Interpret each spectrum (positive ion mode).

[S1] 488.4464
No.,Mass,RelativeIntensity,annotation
1,121.0645,181,C8H9O+
2,121.1183,8,
3,138.0911,133,C8H12NO+
4,139.1643,9,
5,488.4473,999,C32H58NO2+ precursor
Assignment: The ion is C32H58NO2+. Class: Phenols. Elutes at 7.3 min.
Chance of each structure for C32H57NO2 [M+H]+: 22% N-Tetracosanoyltyramine, CCCCCCCCCCCCCCCCCCCCCCCC(=O)NCCc1ccc(O)cc1; 78% other

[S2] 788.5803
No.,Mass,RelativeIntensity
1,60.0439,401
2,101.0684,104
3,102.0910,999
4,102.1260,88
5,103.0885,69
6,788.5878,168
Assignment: No annotation. Elutes at 7.4 min.

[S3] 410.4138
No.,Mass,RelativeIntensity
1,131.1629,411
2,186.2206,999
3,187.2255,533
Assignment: No annotation. Elutes at 7.7 min.

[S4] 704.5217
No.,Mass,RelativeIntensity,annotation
1,102.0919,186,
2,572.6684,47,
3,575.5037,999,C37H67O4+
4,661.4772,132,C36H70O8P+ (C2H5N lost)
5,687.4897,85,C38H72O8P+ (NH3 lost)
Assignment: The ion is C38H75NO8P+. Class: Glycerophospholipids. Elutes at 8.0 min.

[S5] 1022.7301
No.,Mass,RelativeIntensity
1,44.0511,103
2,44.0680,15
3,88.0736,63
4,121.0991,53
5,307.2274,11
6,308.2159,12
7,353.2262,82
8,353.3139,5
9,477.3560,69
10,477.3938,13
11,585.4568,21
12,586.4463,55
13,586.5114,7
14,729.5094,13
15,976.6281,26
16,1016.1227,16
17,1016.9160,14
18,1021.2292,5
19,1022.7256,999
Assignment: No confident match or formula. Elutes at 8.2 min.

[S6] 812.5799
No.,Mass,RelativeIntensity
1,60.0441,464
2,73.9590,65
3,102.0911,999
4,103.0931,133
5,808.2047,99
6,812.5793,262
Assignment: No annotation. Elutes at 8.4 min.

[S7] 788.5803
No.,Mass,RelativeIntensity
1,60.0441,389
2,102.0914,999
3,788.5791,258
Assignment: No annotation. Elutes at 8.6 min.

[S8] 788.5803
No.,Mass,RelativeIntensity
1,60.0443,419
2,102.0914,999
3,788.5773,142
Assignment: Unassigned. Elutes at 8.7 min.

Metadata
Organism: Thapsia garganica
Preparation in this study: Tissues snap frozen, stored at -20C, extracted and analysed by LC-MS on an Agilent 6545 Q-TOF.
Project: Thapsia Chemical Defense
